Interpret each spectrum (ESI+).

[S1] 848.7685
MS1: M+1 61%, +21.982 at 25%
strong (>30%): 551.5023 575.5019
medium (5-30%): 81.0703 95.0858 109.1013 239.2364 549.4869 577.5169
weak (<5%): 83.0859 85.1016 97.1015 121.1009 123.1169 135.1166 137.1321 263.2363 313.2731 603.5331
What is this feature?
Level 3: TG 50:2 | C53H98O6 | [M+NH4]+. RT 1018 s. Energy setting: 25.

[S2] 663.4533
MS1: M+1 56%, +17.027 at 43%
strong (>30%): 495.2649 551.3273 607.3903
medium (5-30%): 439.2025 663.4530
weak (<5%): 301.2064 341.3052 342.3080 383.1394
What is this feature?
C42H63O4P, seen as [M+H]+. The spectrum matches Tris(2,4-di-tert-butylphenyl)phosphate, CC(C)(C)c1ccc(OP(=O)(Oc2ccc(C(C)(C)C)cc2C(C)(C)C)Oc2ccc(C(C)(C)C)cc2C(C)(C)C)c(C(C)(C)C)c1 (MSI level 2). Compound class: Organic phosphoric acids and derivatives. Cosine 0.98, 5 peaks. RT 1025 s. Energy setting: 25.

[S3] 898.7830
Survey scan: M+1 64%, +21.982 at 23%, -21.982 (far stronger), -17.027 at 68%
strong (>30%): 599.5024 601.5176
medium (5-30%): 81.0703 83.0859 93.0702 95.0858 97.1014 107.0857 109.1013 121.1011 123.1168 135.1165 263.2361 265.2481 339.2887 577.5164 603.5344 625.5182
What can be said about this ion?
Fragment formulas: 601.5176 C39H69O4+, 599.5024 C39H67O4+, 121.1011 C9H13+, 109.1013 C8H13+, 95.0858 C7H11+, 81.0703 C6H9+. triacylglycerol; TG 54:5; C57H100O6; [M+NH4]+. Only the total of carbons and double bonds is known. RT 1025 s. Energy setting: 25.

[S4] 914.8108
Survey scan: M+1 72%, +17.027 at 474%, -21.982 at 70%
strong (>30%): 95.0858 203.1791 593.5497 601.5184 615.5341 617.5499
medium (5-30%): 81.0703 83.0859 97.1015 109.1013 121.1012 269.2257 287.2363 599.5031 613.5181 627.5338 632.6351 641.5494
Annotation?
Lipid: TG 55:4 (C58H104O6, [M+NH4]+). Only the total of carbons and double bonds is known. RT 1017 s. Energy setting: 25.

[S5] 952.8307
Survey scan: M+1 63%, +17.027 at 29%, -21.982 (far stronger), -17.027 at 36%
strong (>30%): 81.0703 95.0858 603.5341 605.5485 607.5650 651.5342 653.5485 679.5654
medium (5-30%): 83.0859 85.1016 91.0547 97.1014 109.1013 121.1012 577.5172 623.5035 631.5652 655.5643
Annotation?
Likely formula C61H106O6 ([M+NH4]+, ion C61H110NO6+). Likely class: Glycerolipids. Confidence 0.95. RT 1025 s. Energy setting: 25.

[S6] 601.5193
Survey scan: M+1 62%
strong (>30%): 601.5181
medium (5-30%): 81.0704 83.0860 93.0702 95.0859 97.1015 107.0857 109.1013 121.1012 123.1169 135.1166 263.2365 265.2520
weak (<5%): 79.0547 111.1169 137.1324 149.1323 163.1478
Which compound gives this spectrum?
Likely formula C39H70O5 ([M+H-H2O]+, ion C39H69O4+). Likely class: Glycerolipids. Confidence 0.95. RT 1021 s. Energy setting: 25.

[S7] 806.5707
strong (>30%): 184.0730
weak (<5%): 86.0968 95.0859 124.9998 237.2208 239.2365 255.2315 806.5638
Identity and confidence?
Assigned ions: 184.0730 C5H15NO4P+, 86.0968 C5H12N+. Level 3: PC 38:6 | C46H80NO8P | [M+H]+. RT 1022 s. Energy setting: 25.

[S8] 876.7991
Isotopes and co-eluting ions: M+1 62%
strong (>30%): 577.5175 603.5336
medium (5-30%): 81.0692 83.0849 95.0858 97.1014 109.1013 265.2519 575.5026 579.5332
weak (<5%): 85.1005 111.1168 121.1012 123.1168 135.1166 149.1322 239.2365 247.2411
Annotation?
Assigned ions: 603.5336 C39H71O4+, 575.5026 C37H67O4+. triacylglycerol; TG 52:2; C55H102O6; [M+NH4]+. Only the total of carbons and double bonds is known. RT 1024 s. Energy setting: 25.

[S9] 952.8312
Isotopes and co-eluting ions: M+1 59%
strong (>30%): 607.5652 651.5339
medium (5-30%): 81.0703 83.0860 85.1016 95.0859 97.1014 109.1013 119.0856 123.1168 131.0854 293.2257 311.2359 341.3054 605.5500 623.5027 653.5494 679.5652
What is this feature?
Lipid: TG 58:6 (C61H106O6, [M+NH4]+). RT 1018 s. Energy setting: 25.

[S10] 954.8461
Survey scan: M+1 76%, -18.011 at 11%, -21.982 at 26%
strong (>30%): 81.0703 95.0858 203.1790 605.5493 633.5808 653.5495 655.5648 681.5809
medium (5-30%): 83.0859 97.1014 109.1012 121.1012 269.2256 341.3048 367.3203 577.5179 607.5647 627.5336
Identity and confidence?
Main product ions: 653.5495 C43H73O4+, 633.5808 C41H77O4+. Lipid: TG 58:5 (C61H108O6, [M+NH4]+). RT 1024 s. Energy setting: 25.

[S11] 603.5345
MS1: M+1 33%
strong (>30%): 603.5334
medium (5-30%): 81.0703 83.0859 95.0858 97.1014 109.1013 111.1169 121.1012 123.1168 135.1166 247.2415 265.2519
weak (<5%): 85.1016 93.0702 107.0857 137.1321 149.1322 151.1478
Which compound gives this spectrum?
Ion formula C39H71O4+; adduct and structure open. Likely class: Glycerolipids. Confidence 1.00. RT 1024 s. Energy setting: 25.

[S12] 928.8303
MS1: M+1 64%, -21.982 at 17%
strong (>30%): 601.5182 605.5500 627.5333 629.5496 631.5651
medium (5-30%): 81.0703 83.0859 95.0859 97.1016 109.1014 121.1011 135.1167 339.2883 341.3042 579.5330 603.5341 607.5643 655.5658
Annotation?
Fragment formulas: 631.5651 C41H75O4+, 629.5496 C41H73O4+, 627.5333 C41H71O4+, 605.5500 C39H73O4+, 601.5182 C39H69O4+, 95.0859 C7H11+. [M+NH4]+ of TG 56:4, C59H106O6 (rule-based lipid annotation). RT 1024 s. Energy setting: 25.

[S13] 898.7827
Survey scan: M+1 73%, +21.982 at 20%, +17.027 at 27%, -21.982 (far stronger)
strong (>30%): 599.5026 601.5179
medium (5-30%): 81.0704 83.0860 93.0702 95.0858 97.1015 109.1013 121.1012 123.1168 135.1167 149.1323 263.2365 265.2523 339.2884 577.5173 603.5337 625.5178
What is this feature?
[M+NH4]+ of TG 54:5, C57H100O6 (rule-based lipid annotation). RT 1018 s. Energy setting: 25.

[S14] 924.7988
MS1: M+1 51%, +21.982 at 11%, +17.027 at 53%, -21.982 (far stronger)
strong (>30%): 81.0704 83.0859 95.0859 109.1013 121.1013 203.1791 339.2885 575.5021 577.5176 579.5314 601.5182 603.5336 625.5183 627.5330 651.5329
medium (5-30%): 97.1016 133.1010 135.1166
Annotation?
Level 3: TG 56:6 | C59H102O6 | [M+NH4]+. RT 1018 s. Energy setting: 25.

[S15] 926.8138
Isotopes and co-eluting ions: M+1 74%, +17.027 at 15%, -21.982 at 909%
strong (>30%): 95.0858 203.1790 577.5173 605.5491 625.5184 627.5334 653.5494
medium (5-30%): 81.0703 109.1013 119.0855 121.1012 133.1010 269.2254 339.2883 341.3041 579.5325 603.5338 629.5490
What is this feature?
Tentative composition C59H108NO6+. RT 1017 s. Energy setting: 25.

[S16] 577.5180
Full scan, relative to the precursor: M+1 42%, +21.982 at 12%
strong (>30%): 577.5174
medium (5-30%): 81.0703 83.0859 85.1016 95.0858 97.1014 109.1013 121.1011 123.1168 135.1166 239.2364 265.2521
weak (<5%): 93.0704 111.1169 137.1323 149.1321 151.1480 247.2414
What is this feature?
Ion formula C37H69O4+; adduct and structure open. Likely class: Glycerolipids. Confidence 1.00. RT 1024 s. Energy setting: 25.

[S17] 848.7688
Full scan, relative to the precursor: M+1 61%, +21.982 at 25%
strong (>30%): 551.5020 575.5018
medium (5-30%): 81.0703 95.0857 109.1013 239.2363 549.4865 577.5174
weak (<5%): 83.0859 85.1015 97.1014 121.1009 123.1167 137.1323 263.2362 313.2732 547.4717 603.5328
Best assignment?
Lipid: TG 50:2 (C53H98O6, [M+NH4]+). Sum composition; the individual chains are not resolved. RT 1025 s. Energy setting: 25.

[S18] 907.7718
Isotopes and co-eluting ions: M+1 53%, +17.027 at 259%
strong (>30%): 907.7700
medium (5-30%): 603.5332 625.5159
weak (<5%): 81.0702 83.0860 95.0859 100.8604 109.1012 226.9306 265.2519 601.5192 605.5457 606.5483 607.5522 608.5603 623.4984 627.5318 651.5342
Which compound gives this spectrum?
Likely formula C57H104O6 ([M+Na]+, ion C57H104NaO6+). Likely class: Glycerolipids. Confidence 0.94. RT 1021 s. Energy setting: 25.

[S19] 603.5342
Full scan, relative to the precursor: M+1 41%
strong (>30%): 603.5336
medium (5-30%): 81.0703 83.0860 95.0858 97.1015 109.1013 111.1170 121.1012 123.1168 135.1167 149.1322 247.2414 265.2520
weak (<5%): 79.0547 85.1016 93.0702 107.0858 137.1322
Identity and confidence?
Ion formula C39H71O4+; adduct and structure open. Likely class: Glycerolipids. Confidence 1.00. RT 1017 s. Energy setting: 25.

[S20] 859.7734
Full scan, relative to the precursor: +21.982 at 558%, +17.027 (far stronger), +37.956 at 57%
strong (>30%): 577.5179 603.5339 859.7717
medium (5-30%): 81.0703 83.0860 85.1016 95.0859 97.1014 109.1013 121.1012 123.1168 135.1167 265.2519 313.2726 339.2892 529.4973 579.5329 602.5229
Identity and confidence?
Assigned ions: 603.5339 C39H71O4+, 577.5179 C37H69O4+, 109.1013 C8H13+, 95.0859 C7H11+, 83.0860 C6H11+, 81.0703 C6H9+. Likely formula C55H102O6 ([M+H]+, ion C55H103O6+). Likely class: Glycerolipids. Confidence 0.97. RT 1020 s. Energy setting: 25.

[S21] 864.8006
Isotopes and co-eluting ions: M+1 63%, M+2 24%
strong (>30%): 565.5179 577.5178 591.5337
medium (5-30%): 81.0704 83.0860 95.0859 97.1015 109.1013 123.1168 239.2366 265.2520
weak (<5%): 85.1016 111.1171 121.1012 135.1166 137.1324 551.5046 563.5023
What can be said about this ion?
Main product ions: 591.5337 C38H71O4+, 577.5178 C37H69O4+, 565.5179 C36H69O4+, 109.1013 C8H13+, 95.0859 C7H11+, 81.0704 C6H9+. [M+NH4]+ of TG 51:1, C54H102O6 (rule-based lipid annotation). Only the total of carbons and double bonds is known. RT 1018 s. Energy setting: 25.

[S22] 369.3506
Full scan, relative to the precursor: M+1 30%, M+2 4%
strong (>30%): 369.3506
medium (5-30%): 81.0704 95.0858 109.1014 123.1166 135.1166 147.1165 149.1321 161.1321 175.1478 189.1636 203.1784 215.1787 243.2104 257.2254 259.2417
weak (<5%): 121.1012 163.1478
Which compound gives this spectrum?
Ion formula C27H45+; adduct and structure open. Likely class: Steroids and steroid derivatives. Confidence 1.00. RT 1026 s. Energy setting: 25.

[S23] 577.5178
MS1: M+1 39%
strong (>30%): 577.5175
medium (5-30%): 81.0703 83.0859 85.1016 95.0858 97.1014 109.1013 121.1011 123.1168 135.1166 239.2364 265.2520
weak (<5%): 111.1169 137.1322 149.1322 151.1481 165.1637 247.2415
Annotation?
Main product ions: 109.1013 C8H13+, 95.0858 C7H11+, 83.0859 C6H11+, 81.0703 C6H9+. Ion formula C37H69O4+; adduct and structure open. Likely class: Glycerolipids. Confidence 1.00. RT 1017 s. Energy setting: 25.

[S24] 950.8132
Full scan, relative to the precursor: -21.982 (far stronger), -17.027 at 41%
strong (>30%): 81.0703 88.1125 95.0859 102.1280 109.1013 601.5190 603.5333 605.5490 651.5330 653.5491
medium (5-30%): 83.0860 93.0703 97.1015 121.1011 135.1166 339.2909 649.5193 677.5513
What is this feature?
Ion formula C61H108NO6+; adduct and structure open. Likely class: Glycerolipids. Confidence 0.97. RT 1019 s. Energy setting: 25.

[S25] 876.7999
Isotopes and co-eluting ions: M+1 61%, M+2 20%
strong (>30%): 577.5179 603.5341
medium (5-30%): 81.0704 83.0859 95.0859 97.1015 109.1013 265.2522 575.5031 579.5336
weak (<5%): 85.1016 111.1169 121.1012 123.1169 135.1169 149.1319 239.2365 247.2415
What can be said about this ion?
Assigned ions: 603.5341 C39H71O4+, 577.5179 C37H69O4+. Lipid: TG 52:2 (C55H102O6, [M+NH4]+). RT 1017 s. Energy setting: 25.

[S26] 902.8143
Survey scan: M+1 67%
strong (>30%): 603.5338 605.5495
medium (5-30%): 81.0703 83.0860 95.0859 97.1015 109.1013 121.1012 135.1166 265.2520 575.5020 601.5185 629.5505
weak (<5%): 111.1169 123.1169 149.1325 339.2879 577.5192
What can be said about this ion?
Assigned ions: 605.5495 C39H73O4+, 603.5338 C39H71O4+, 601.5185 C39H69O4+. triacylglycerol; TG 54:3; C57H104O6; [M+NH4]+. RT 1022 s. Energy setting: 25.

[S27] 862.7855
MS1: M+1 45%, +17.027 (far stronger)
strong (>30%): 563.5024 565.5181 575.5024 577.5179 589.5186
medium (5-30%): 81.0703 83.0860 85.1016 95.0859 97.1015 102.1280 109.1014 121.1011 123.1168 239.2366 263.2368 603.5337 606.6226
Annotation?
triacylglycerol; TG 51:2; C54H100O6; [M+NH4]+. RT 1019 s. Energy setting: 25.

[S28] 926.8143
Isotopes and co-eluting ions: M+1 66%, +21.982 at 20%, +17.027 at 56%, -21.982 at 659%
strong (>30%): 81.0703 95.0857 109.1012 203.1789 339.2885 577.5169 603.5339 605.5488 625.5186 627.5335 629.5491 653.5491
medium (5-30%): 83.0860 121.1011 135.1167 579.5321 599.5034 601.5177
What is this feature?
triacylglycerol; TG 56:5; C59H104O6; [M+NH4]+. RT 1025 s. Energy setting: 25.

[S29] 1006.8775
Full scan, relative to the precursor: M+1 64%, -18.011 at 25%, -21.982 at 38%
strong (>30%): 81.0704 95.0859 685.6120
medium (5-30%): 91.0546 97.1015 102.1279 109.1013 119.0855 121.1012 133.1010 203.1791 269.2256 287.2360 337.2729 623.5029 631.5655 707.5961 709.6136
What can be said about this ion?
Assigned ions: 685.6120 C45H81O4+, 95.0859 C7H11+. Ion formula C65H116NO6+; adduct and structure open. Likely class: Glycerolipids. Confidence 0.98. RT 1025 s. Energy setting: 25.

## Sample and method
Source: Mus musculus
Mass spectrometer: Thermo Q Exactive Plus Orbitrap
Genotype: wild type
Method: positive mode, reversed phase C18
Material: liver
Treatment: 24 h fasting, no NAC
This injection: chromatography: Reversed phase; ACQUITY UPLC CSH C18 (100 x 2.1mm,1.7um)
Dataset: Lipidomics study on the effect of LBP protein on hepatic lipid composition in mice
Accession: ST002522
